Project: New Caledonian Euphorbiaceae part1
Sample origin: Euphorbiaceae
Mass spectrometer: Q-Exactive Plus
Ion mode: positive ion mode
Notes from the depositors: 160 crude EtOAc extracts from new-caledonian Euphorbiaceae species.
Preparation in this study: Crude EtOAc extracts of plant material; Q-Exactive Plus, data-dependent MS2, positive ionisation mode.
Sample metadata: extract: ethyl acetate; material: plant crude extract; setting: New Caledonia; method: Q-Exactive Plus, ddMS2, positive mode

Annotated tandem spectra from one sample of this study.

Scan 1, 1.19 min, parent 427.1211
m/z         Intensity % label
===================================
427.1209    100         C17H24NaO11+ precursor
265.0685    13          C11H14NaO6+
247.0574    35          C11H12NaO5+
234.0448    4
233.0419    74          C10H10NaO5+
219.0630    11          C10H12NaO4+
215.0313    47          C10H8NaO4+
203.0529    10          C6H12NaO6+
185.0423    7           C6H10NaO5+
Interpretation: Theviridoside, C17H24O11, [M+Na]+, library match (level 2). SMILES COC(=O)C1=COC(OC2OC(CO)C(O)C(O)C2O)C2C(CO)=CCC12O Stereochemistry is not determined.

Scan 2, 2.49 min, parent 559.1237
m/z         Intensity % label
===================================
297.0388    29          C16H9O6+
271.0598    37          C15H11O5+
269.0442    27          C15H9O5+
231.0649    7           C13H11O4+
163.0390    5           C9H7O3+
154.0212    4
153.0181    100         C7H5O4+
Interpretation: Level 2: C30H22O11 | [M+H]+ | O=C1CC(c2ccc(O)cc2)Oc2c1c(O)cc(O)c2C1C(=O)c2c(O)cc(O)cc2OC1c1ccc(O)c(O)c1 Could also be Garcinia biflavonoid 1 (O=C1c2c(O)cc(O)c(C3C(=O)c4c(O)cc(O)cc4OC3c3ccc(O)cc3)c2OC(c2ccc(O)cc2)C1O).

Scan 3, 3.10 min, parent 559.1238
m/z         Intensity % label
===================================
298.0433    4
297.0393    39          C16H9O6+
272.0635    5
271.0598    44          C15H11O5+
269.0439    38          C15H9O5+
231.0641    8
163.0388    5
154.0218    6
153.0181    100         C7H5O4+
114.0914    5
Interpretation: Neutral formula C30H22O11 ([M+H]+); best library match Garcinia biflavonoid 1, SMILES O=C1c2c(O)cc(O)c(C3C(=O)c4c(O)cc(O)cc4OC3c3ccc(O)cc3)c2OC(c2ccc(O)cc2)C1O. Could also be O=C1CC(c2ccc(O)cc2)Oc2c1c(O)cc(O)c2C1C(=O)c2c(O)cc(O)cc2OC1c1ccc(O)c(O)c1.

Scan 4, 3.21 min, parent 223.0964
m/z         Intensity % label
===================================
223.0943    17          C12H15O4+ precursor
205.0856    17          C12H13O3+ loss of H2O
195.1014    15          C11H15O3+ loss of CO
192.0777    94          C11H12O3+•
191.0701    73          C11H11O3+ loss of CH4O
190.0622    21          C11H10O3+•
180.0783    14          C10H12O3+•
177.9560    34
177.0546    19          C10H9O3+ loss of C2H6O
167.0702    15          C9H11O3+ loss of C3H4O
165.0549    14          C9H9O3+ loss of C3H6O
163.0750    39          C10H11O2+ loss of C2H4O2
156.9824    13
155.9743    45
137.0963    13
119.0856    11
62.0191     40
55.0185     100         C3H3O+
Interpretation: [M+H]+ of C12H14O4. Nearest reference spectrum 3,4,5-trimethoxycinnamic aldehyde, COc1cc(C=CC=O)cc(OC)c1OC; the fit is partial, so an isomer is as likely. The spectrum does not separate it from Apiole (C=CCc1cc(OC)c2c(c1OC)OCO2).

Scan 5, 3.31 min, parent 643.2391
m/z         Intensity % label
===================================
235.0962    6           C13H15O4+
233.0798    7
208.0722    9
192.0737    7
191.0701    95          C11H11O3+
187.0750    8           C12H11O2+
182.0533    7
181.0492    100         C9H9O4+ (*C(=O)c1cc(OC)c(O)c(OC)c1)
173.0594    11          C11H9O2+
167.0700    61          C9H11O3+
163.0749    7           C10H11O2+
161.0598    7           C10H9O2+
153.0541    6           C8H9O3+ (*c1cc(OC)c(O)c(OC)c1)
137.0597    7           C8H9O2+
131.0490    11          C9H7O+
Interpretation: [M+H]+ of HDPP-syringaresinol (C33H38O13); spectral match. COc1cc(C(=O)C(CO)Oc2c(OC)cc(C3OCC4C(c5cc(OC)c(O)c(OC)c5)OCC34)cc2OC)cc(OC)c1O Stereochemistry is not determined.

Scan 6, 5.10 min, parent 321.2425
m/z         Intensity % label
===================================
261.2210    35
161.1321    30          C12H17+
147.1167    43          C11H15+
145.1008    33          C11H13+
135.1169    50
133.1013    40
121.1013    69
119.0857    44          C9H11+
109.1013    44          C8H13+
107.0856    65          C8H11+
95.0859     86          C7H11+
93.0702     71          C7H9+
83.0858     32          C6H11+
81.0704     100         C6H9+
79.0547     49          C6H7+
69.0704     36          C5H9+
67.0548     57          C5H7+
60.0450     41
Interpretation: Neutral formula C20H32O3 ([M+H]+); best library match 5-(1,2,4a,5-tetramethyl-7-oxo-3,4,8,8a-tetrahydro-2H-naphthalen-1-yl)-3-methylpentanoic acid, SMILES CC1=CC(=O)CC2C1(C)CCC(C)C2(C)CCC(C)CC(=O)O. Ambiguous: Grindelic acid (CC1=CCC2C(C)(C)CCCC2(C)C12CCC(C)(CC(=O)O)O2) fits too.
